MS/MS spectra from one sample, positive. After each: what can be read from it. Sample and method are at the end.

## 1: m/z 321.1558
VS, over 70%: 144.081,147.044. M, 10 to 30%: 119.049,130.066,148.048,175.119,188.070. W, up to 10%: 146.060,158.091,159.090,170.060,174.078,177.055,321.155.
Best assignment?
Ion C15H21N4O4+, likely [M+H]+ of C15H20N4O4; structure open. Retention 1.4 min.
Structure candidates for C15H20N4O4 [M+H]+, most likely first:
  N=C(N)NCCCC(NC(=O)C=Cc1ccc(O)cc1)C(=O)O (in silico): 14%
  NC(N)=NCCCC(N)C(=O)OC(=O)C=Cc1ccc(O)cc1: 5%
  N=C(NCCCC(N)C(=O)O)NC(=O)C=Cc1ccc(O)cc1 (in silico): 4%
  none of these: 77%
Annotated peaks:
  119.049 C8H7O+
  130.066 C9H8N+
  144.081 C10H10N+
  146.060 C9H8NO+
  147.044 C9H7O2+
  170.060 C11H8NO+
  175.119 C6H15N4O2+
  177.055 C10H9O3+
  188.070 C9H8N4O+•
  321.155 C15H21N4O4+ precursor

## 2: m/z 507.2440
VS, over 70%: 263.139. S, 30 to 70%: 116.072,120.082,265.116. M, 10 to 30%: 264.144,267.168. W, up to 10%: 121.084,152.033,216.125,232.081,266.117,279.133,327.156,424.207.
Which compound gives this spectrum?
The ion is C22H36N4NaO8+. Retention 2.6 min.
Structure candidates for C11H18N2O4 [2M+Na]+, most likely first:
  Pyroglutamylleucine, CC(C)CC(NC(=O)C1CCC(=O)N1)C(=O)O: 7%
  PyroglutamylIsoleucine, CCC(C)C(NC(=O)C1CCC(=O)N1)C(=O)O: 5%
  none of these: 88%
Annotated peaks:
  116.072 C5H10NO2+
  120.082 C8H10N+
  263.139 C14H19N2O3+
  267.168 C9H23N4O5+
  327.156 C15H23N2O6+
  424.207 C18H31N3NaO7+

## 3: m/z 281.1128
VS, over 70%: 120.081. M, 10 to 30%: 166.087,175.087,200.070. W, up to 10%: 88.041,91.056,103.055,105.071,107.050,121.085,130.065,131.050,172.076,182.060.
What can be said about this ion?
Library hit: Asp-Phe; C13H16N2O5; [M+H]+; NC(CC(=O)O)C(=O)NC(Cc1ccccc1)C(=O)O. Retention 0.9 min.
Annotated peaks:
  103.055 C8H7+
  107.050 C7H7O+
  120.081 C8H10N+ phenylalanine immonium
  130.065 C9H8N+
  131.050 C9H7O+
  166.087 C9H12NO2+ from *NC(Cc1ccccc1)C(=O)O
  172.076 C11H10NO+
  175.087 C10H11N2O+
  182.060 C12H8NO+

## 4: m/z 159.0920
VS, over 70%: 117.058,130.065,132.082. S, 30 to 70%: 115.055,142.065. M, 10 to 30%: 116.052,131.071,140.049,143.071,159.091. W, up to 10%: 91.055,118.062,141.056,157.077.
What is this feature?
The ion is C10H11N2+. Retention 0.9 min.
Annotated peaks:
  91.055 C7H7+
  115.055 C9H7+
  117.058 C8H7N+•
  130.065 C9H8N+
  132.082 C9H10N+
  142.065 C10H8N+
  159.091 C10H11N2+ precursor

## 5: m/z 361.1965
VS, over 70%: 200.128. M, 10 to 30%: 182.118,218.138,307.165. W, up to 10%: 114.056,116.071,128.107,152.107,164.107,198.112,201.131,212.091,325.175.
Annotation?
The ion is C16H29N2O7+. Retention 1.3 min.
Annotated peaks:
  116.071 C5H10NO2+
  164.107 C10H14NO+
  182.118 C10H16NO2+
  198.112 C10H16NO3+
  200.128 C10H18NO3+
  218.138 C10H20NO4+
  307.165 C16H23N2O4+

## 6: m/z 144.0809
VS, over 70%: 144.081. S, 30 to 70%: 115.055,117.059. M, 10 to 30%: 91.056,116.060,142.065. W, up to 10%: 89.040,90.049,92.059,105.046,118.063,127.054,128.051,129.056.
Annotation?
The ion is C10H10N+. Another ion of the same compound would help confirm this. Retention 1.1 min.
Annotated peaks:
  91.056 C7H7+
  115.055 C9H7+
  127.054 C10H7+
  144.081 C10H10N+ precursor

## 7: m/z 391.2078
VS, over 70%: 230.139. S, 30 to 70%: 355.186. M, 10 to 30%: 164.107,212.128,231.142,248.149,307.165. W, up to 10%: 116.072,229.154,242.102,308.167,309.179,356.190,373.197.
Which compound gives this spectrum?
Ion C17H31N2O8+, likely [M+H]+ of C17H30N2O8; structure open. Class: Carboxylic acids and derivatives. Retention 0.8 min.
Structure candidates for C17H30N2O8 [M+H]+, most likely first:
  CC(C)CC(NCC(=O)C(O)C(O)C(O)CO)C(=O)N1CCCC1C(=O)O (in silico): 17%
  CCC(C)C(NCC(=O)C(O)C(O)C(O)CO)C(=O)N1CCCC1C(=O)O (in silico): 3%
  none of these: 80%
Annotated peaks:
  116.072 C5H10NO2+
  164.107 C10H14NO+
  212.128 C11H18NO3+
  230.139 C11H20NO4+
  242.102 C11H16NO5+
  248.149 C11H22NO5+
  355.186 C17H27N2O6+
  373.197 C17H29N2O7+

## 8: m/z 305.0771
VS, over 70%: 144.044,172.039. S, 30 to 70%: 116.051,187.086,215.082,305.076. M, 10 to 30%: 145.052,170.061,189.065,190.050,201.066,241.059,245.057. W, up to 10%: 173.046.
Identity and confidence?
Ion C14H13N2O6+, likely [M+H]+ of C14H12N2O6; structure open. Retention 1.5 min.
Structure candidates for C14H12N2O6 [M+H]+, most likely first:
  2-(2-oxo-1,2-dihydroquinoline-4-carboxamido)succinic acid, O=C(O)CC(NC(=O)c1cc(O)nc2ccccc12)C(=O)O: 25%
  none of these: 75%
Annotated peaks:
  144.044 C9H6NO+
  145.052 C9H7NO+•
  170.061 C11H8NO+
  172.039 C10H6NO2+
  173.046 C7H9O5+
  187.086 C11H11N2O+
  190.050 C10H8NO3+
  201.066 C11H9N2O2+
  215.082 C12H11N2O2+
  241.059 C10H11NO6+•
  245.057 C12H9N2O4+
  305.076 C14H13N2O6+ precursor

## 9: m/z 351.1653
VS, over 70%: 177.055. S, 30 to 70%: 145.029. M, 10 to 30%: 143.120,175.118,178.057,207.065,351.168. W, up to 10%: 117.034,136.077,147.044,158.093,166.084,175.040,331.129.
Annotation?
Ion C16H23N4O5+, likely [M+H]+ of C16H22N4O5; structure open. Class: Carboxylic acids and derivatives. Retention 2.3 min.
Structure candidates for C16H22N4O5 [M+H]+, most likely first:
  COc1cc(C=CC(=O)NC(CCCNC(=N)N)C(=O)O)ccc1O (in silico): 20%
  COc1ccc(C=CC(=O)NC(CCCN=C(N)N)C(=O)O)cc1O: 6%
  none of these: 74%
Annotated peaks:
  117.034 C8H5O+
  145.029 C9H5O2+
  147.044 C9H7O2+
  158.093 C6H12N3O2+
  166.084 C4H12N3O4+
  175.040 C10H7O3+
  177.055 C10H9O3+
  207.065 C11H11O4+
  351.168 C16H23N4O5+ precursor

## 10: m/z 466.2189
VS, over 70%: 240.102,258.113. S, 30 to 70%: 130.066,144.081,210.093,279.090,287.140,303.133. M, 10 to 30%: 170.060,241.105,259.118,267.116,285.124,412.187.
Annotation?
Ion C22H32N3O8+, likely [M+H]+ of C22H31N3O8; structure open. Class: Carboxylic acids and derivatives. Retention 3.0 min.
Annotated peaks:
  130.066 C9H8N+
  144.081 C10H10N+
  170.060 C11H8NO+
  210.093 C14H12NO+
  240.102 C15H14NO2+
  258.113 C15H16NO3+
  285.124 C16H17N2O3+
  287.140 C16H19N2O3+
  303.133 C13H21NO7+•
  412.187 C22H26N3O5+

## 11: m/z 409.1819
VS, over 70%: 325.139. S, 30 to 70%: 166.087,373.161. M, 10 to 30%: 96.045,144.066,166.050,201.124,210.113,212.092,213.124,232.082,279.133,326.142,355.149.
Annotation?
Ion C16H29N2O10+, likely [M+H]+ of C16H28N2O10; structure open. Retention 0.8 min.
Structure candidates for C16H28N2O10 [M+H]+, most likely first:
  N-(1-deoxyfructos-1-yl)-isoleucyl-aspartate, CCC(C)C(NCC1(O)OCC(O)C(O)C1O)C(=O)NC(CC(=O)O)C(=O)O: 11%
  CC(C)CC(NC(=O)C(CC(=O)O)NCC(=O)C(O)C(O)C(O)CO)C(=O)O (in silico): 7%
  none of these: 82%
Annotated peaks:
  96.045 C5H6NO+
  144.066 C6H10NO3+
  166.050 C8H8NO3+
  166.087 C9H12NO2+
  201.124 C9H17N2O3+
  210.113 C11H16NO3+
  212.092 C10H14NO4+
  213.124 C10H17N2O3+
  232.082 C9H14NO6+
  325.139 C15H21N2O6+
  373.161 C16H25N2O8+

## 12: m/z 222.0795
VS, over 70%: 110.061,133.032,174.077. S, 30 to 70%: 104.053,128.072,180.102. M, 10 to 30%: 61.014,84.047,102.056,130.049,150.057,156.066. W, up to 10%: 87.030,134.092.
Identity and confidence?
Ion C8H16NO4S+, likely [M+H]+ of C8H15NO4S; structure open. Class: Carboxylic acids and derivatives. Retention 1.3 min.
Structure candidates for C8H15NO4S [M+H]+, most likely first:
  N-lactoyl-Methionine, CSCCC(NC(=O)C(C)O)C(=O)O: 21%
  none of these: 79%
Annotated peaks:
  102.056 C4H8NO2+
  104.053 C4H10NS+
  110.061 C6H8NO+
  128.072 C6H10NO2+
  130.049 C5H8NO3+
  133.032 C5H9O2S+
  156.066 C7H10NO3+
  174.077 C7H12NO4+

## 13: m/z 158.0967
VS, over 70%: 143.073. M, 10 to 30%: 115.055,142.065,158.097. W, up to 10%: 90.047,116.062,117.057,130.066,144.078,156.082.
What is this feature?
The ion is C11H12N+. May be an in-source fragment. Retention 1.8 min.
Annotated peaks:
  115.055 C9H7+
  130.066 C9H8N+
  142.065 C10H8N+
  143.073 C10H9N+•
  158.097 C11H12N+ precursor

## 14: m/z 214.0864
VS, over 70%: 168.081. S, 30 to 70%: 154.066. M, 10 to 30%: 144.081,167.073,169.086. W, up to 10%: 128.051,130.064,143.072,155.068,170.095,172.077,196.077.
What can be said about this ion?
Ion C13H12NO2+, likely [M+H]+ of C13H11NO2; structure open. Retention 1.9 min.
Structure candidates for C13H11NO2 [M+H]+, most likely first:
  5-(1H-indol-3-yl)penta-2,4-dienoic acid, O=C(O)C=CC=Cc1c[nH]c2ccccc12: 5%
  2-(3H-pyrrolo[1,2-a]indol-3-yl)acetic acid, O=C(O)CC1C=Cn2c1cc1ccccc12: 5%
  none of these: 90%
Annotated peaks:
  144.081 C10H10N+
  154.066 C11H8N+
  167.073 C12H9N+•
  168.081 C12H10N+
  196.077 C13H10NO+

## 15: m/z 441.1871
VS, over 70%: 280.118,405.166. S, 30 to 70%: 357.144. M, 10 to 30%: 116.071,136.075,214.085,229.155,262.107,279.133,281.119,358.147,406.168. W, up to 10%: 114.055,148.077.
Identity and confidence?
Ion C20H29N2O9+, likely [M+H]+ of C20H28N2O9; structure open. Retention 0.7 min.
Structure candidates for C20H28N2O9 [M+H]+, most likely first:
  O=C(CNC(Cc1ccc(O)cc1)C(=O)N1CCCC1C(=O)O)C(O)C(O)C(O)CO (in silico): 7%
  O=C(O)C1CCCN1C(=O)C(Cc1ccc(O)cc1)NCC1(O)OC(CO)C(O)C1O (in silico): 6%
  none of these: 87%
Annotated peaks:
  114.055 C5H8NO2+
  116.071 C5H10NO2+
  136.075 C8H10NO+
  148.077 C9H10NO+
  229.155 C11H21N2O3+
  280.118 C14H18NO5+
  357.144 C16H23NO8+•
  405.166 C20H25N2O7+

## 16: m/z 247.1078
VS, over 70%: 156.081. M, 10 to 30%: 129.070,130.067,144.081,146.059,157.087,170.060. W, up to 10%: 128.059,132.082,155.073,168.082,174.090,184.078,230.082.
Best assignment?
Ion C13H15N2O3+, likely [M+H]+ of C13H14N2O3; structure open. Retention 1.4 min.
Structure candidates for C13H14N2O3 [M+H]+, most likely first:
  O=C(O)C1Cc2c([nH]c3ccccc23)C(CO)N1: 38%
  3-(2-acetyl-1H-indol-3-yl)-2-aminopropanoic acid, CC(=O)c1[nH]c2ccccc2c1CC(N)C(=O)O: 4%
  3-(3-acetylindol-3-yl)-2-aminopropanoic acid, CC(=O)C1(CC(N)C(=O)O)C=Nc2ccccc21: 3%
  none of these: 55%
Annotated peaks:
  129.070 C10H9+
  132.082 C9H10N+
  144.081 C10H10N+
  156.081 C11H10N+
  168.082 C12H10N+
  170.060 C11H8NO+
  230.082 C13H12NO3+

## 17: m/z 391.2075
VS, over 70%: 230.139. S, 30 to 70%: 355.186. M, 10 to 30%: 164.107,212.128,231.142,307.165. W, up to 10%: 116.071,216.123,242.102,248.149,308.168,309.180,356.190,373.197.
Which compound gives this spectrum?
Ion C17H31N2O8+, likely [M+H]+ of C17H30N2O8; structure open. Retention 1.4 min.
Structure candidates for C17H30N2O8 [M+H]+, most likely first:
  CC(C)CC(NCC(=O)C(O)C(O)C(O)CO)C(=O)N1CCCC1C(=O)O (in silico): 17%
  CCC(C)C(NCC(=O)C(O)C(O)C(O)CO)C(=O)N1CCCC1C(=O)O (in silico): 3%
  none of these: 80%
Annotated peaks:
  116.071 C5H10NO2+
  164.107 C10H14NO+
  212.128 C11H18NO3+
  216.123 C10H18NO4+
  230.139 C11H20NO4+
  242.102 C11H16NO5+
  248.149 C11H22NO5+
  355.186 C17H27N2O6+
  373.197 C17H29N2O7+

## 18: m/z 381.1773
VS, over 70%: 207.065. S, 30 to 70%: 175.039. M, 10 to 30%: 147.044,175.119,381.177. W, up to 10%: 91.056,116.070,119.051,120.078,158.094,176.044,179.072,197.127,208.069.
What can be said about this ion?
Ion C17H25N4O6+, likely [M+H]+ of C17H24N4O6; structure open. Retention 2.9 min.
Structure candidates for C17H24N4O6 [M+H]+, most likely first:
  COc1cc(C=CC(=O)NC(CCCNC(=N)N)C(=O)O)cc(OC)c1O (in silico): 13%
  none of these: 87%
Annotated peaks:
  116.070 C5H10NO2+
  147.044 C9H7O2+
  175.039 C10H7O3+
  175.119 C6H15N4O2+
  207.065 C9H9N3O3+•
  381.177 C17H25N4O6+ precursor

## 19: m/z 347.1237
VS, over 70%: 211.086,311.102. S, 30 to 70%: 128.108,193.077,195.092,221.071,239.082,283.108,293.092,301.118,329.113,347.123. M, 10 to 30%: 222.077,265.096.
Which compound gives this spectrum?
Ion C17H19N2O6+, likely [M+H]+ of C17H18N2O6; structure open. Retention 2.7 min.
Structure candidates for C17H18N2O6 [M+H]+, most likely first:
  O=C(O)c1cc2c([nH]c3ccccc32)c(C(O)CC(O)C(O)CO)n1 (in silico): 14%
  none of these: 86%
Annotated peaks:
  128.108 C7H14NO+
  193.077 C13H9N2+
  195.092 C13H11N2+
  211.086 C13H11N2O+
  221.071 C14H9N2O+
  222.077 C11H12NO4+
  239.082 C14H11N2O2+
  283.108 C16H15N2O3+
  301.118 C16H17N2O4+
  329.113 C17H17N2O5+
  347.123 C17H19N2O6+ precursor

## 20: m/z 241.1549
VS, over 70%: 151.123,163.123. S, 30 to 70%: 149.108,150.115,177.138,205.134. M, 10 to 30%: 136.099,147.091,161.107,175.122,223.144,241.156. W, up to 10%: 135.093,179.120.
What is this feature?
Ion C12H21N2O3+, likely [M+H]+ of C12H20N2O3; structure open. Class: Diazines. Retention 1.6 min.
Annotated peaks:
  135.093 C8H11N2+
  136.099 C8H12N2+•
  149.108 C9H13N2+
  150.115 C9H14N2+•
  151.123 C9H15N2+
  161.107 C10H13N2+
  163.123 C10H15N2+
  177.138 C11H17N2+
  205.134 C12H17N2O+
  223.144 C12H19N2O2+
  241.156 C12H21N2O3+ precursor

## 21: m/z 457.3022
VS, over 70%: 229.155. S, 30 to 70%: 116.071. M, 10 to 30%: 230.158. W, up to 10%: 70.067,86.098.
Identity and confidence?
The ion is C22H41N4O6+. Class: Carboxylic acids and derivatives. Retention 0.8 min.
Annotated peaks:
  116.071 C5H10NO2+
  229.155 C11H21N2O3+

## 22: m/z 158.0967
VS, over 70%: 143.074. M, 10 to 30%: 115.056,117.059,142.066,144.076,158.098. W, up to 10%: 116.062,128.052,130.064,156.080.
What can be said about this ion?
The ion is C11H12N+. May be an in-source fragment. Retention 2.7 min.
Annotated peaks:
  142.066 C10H8N+
  143.074 C10H9N+•
  158.098 C11H12N+ precursor

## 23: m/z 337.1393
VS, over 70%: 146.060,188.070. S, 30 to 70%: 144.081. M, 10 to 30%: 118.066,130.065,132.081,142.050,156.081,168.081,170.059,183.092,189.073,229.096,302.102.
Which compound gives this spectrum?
Ion C16H21N2O6+, likely [M+H]+ of C16H20N2O6; structure open. Retention 1.0 min.
Structure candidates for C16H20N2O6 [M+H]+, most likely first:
  NC(Cc1cn(C2OCC(O)C(O)C2O)c2ccccc12)C(=O)O: 11%
  NC(Cc1cn(C2OC(CO)C(O)C2O)c2ccccc12)C(=O)O (in silico): 9%
  O=C(O)C1Cc2c([nH]c3ccccc23)C(C(O)C(O)C(O)CO)N1: 8%
  NC(Cc1c(C2OCC(O)C(O)C2O)[nH]c2ccccc12)C(=O)O: 7%
  none of these: 65%
Annotated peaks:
  118.066 C8H8N+
  130.065 C9H8N+
  132.081 C9H10N+
  142.050 C6H8NO3+
  144.081 C10H10N+
  146.060 C9H8NO+
  156.081 C11H10N+
  168.081 C12H10N+
  183.092 C12H11N2+
  188.070 C11H10NO2+
  229.096 C10H15NO5+•
  302.102 C16H16NO5+

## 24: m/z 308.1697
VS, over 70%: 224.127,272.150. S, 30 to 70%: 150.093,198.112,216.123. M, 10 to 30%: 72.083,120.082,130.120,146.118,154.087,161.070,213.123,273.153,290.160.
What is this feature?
Ion C13H26NO7+, likely [M+H]+ of C13H25NO7; structure open. Retention 1.0 min.
Annotated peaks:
  120.082 C8H10N+
  146.118 C7H16NO2+
  154.087 C8H12NO2+
  198.112 C10H16NO3+
  216.123 C10H18NO4+
  272.150 C13H22NO5+
  290.160 C13H24NO6+

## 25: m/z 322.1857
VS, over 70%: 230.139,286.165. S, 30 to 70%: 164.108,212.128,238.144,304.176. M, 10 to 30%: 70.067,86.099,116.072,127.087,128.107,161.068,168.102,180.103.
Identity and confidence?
Ion C14H28NO7+, likely [M+H]+ of C14H27NO7; structure open. Class: Carboxylic acids and derivatives. Retention 2.8 min.
Structure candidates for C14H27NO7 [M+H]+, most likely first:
  CCOC(=O)C(CC(C)C)NCC(=O)C(O)C(O)C(O)CO (in silico): 10%
  none of these: 90%
Annotated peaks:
  128.107 C7H14NO+
  164.108 C10H14NO+
  168.102 C9H14NO2+
  212.128 C11H18NO3+
  230.139 C11H20NO4+
  238.144 C13H20NO3+
  286.165 C14H24NO5+
  304.176 C14H26NO6+

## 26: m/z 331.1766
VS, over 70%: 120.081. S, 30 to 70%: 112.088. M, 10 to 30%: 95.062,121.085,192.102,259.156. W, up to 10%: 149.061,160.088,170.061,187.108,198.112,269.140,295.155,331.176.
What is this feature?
Ion C17H23N4O3+, likely [M+H]+ of C17H22N4O3; structure open. Class: Carboxylic acids and derivatives. Retention 2.7 min.
Structure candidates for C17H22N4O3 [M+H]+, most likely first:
  CC(O)C(=O)NC(Cc1ccccc1)C(=O)NCCc1cnc[nH]1 (in silico): 21%
  none of these: 79%
Annotated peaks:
  112.088 C5H10N3+
  120.081 C8H10N+
  170.061 C11H8NO+
  192.102 C11H14NO2+
  198.112 C10H16NO3+
  259.156 C14H19N4O+
  269.140 C15H17N4O+
  295.155 C17H19N4O+
  331.176 C17H23N4O3+ precursor

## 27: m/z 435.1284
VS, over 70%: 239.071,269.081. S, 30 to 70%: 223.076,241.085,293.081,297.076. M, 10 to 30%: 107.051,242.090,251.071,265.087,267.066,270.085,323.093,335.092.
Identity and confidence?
Ion C21H23O10+, likely [M+H]+ of C21H22O10; structure open. Retention 2.2 min.
Structure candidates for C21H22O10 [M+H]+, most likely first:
  O=C1c2ccc(O)c(C3OC(CO)C(O)C(O)C3O)c2OC1(O)Cc1ccc(O)cc1: 24%
  none of these: 76%
Annotated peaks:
  223.076 C15H11O2+
  239.071 C15H11O3+
  251.071 C16H11O3+
  265.087 C17H13O3+
  267.066 C16H11O4+
  269.081 C16H13O4+
  293.081 C18H13O4+
  297.076 C17H13O5+
  323.093 C19H15O5+
  335.092 C20H15O5+

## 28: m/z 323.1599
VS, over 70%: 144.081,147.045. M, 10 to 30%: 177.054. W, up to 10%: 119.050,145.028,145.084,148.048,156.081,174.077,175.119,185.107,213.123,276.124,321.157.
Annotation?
Ion C16H23N2O5+, likely [M+H]+ of C16H22N2O5; structure open. Retention 1.4 min.
Structure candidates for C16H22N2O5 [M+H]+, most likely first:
  OCC1OC(O)C(NCCc2c[nH]c3ccccc23)C(O)C1O (in silico): 9%
  O=CC(NCCc1c[nH]c2ccccc12)C(O)C(O)C(O)CO (in silico): 3%
  OCC1OC(NCCc2c[nH]c3ccccc23)C(O)C(O)C1O (in silico): 3%
  none of these: 85%
Annotated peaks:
  119.050 C8H7O+
  144.081 C10H10N+
  145.028 C9H5O2+
  147.045 C9H7O2+
  156.081 C11H10N+
  174.077 C7H12NO4+
  276.124 C15H18NO4+

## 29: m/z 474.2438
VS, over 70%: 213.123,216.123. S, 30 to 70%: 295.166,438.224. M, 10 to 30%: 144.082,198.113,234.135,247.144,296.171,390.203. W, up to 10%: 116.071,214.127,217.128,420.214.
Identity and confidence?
Ion C21H36N3O9+, likely [M+H]+ of C21H35N3O9; structure open. Retention 1.2 min.
Structure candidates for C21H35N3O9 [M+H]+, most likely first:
  CC(C)C(NCC(=O)C(O)C(O)C(O)CO)C(=O)N1CCCC1C(=O)N1CCCC1C(=O)O (in silico): 21%
  none of these: 79%
Annotated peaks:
  116.071 C5H10NO2+
  144.082 C10H10N+
  198.113 C10H16NO3+
  213.123 C10H17N2O3+
  216.123 C10H18NO4+
  234.135 C10H20NO5+
  247.144 C14H19N2O2+
  295.166 C15H23N2O4+
  390.203 C20H28N3O5+
  420.214 C21H30N3O6+
  438.224 C21H32N3O7+

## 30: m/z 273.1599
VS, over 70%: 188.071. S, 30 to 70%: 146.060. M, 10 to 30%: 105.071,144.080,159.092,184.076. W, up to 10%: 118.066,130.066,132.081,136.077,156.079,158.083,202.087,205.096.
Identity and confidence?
Ion C16H21N2O2+, likely [M+H]+ of C16H20N2O2; structure open. Retention 1.6 min.
Annotated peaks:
  105.071 C8H9+
  118.066 C8H8N+
  130.066 C9H8N+
  132.081 C9H10N+
  146.060 C9H8NO+
  159.092 C10H11N2+
  184.076 C12H10NO+
  188.071 C11H10NO2+
  202.087 C12H12NO2+

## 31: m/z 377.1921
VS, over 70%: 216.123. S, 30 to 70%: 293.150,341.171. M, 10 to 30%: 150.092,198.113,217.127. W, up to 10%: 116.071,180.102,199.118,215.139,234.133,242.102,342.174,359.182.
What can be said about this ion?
Ion C16H29N2O8+, likely [M+H]+ of C16H28N2O8; structure open. Class: Carboxylic acids and derivatives. Retention 0.7 min.
Structure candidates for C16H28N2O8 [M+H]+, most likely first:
  CC(C)C(NCC(=O)C(O)C(O)C(O)CO)C(=O)N1CCCC1C(=O)O (in silico): 14%
  none of these: 86%
Annotated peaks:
  116.071 C5H10NO2+
  150.092 C9H12NO+
  180.102 C10H14NO2+
  198.113 C10H16NO3+
  215.139 C10H19N2O3+
  216.123 C10H18NO4+
  242.102 C11H16NO5+
  293.150 C15H21N2O4+
  341.171 C16H25N2O6+
  359.182 C16H27N2O7+

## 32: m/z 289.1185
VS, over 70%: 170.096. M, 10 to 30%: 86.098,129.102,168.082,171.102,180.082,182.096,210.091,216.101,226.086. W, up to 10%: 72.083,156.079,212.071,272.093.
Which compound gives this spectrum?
Ion C15H17N2O4+, likely [M+H]+ of C15H16N2O4; structure open. Retention 2.7 min.
Structure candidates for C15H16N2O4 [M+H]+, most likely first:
  O=C(O)CCC1NC(C(=O)O)Cc2c1[nH]c1ccccc21: 49%
  O=C(O)CCC1(C(=O)O)NCCc2c1[nH]c1ccccc21: 9%
  none of these: 42%
Annotated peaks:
  168.082 C12H10N+
  170.096 C12H12N+
  180.082 C13H10N+
  210.091 C14H12NO+
  212.071 C13H10NO2+
  226.086 C14H12NO2+
  272.093 C15H14NO4+

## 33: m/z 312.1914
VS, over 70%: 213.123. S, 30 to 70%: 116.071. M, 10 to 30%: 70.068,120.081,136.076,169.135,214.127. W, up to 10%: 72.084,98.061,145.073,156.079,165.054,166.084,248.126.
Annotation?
Val-pro-pro, CC(C)C(N)C(=O)N1CCCC1C(=O)N1CCCC1C(=O)O or a close isomer (C15H25N3O4, [M+H]+). Retention 1.0 min.
Structure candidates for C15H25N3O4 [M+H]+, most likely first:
  Val-pro-pro, CC(C)C(N)C(=O)N1CCCC1C(=O)N1CCCC1C(=O)O: 94%
  none of these: 6%
Annotated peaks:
  98.061 C5H8NO+
  116.071 C5H10NO2+
  120.081 C8H10N+
  136.076 C8H10NO+
  169.135 C9H17N2O+
  213.123 C10H17N2O3+

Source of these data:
Source given for the study: food metagenome
Instrument: maXis
Extract: ethanol-water (19:1)
Method: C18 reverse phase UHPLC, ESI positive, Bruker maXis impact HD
Setting: solid material, frozen
Food category: food_source_plant
Material: Miso_fermented_soybean_paste
Title: GFOP - Food - Beverage - Data set 1
Keywords: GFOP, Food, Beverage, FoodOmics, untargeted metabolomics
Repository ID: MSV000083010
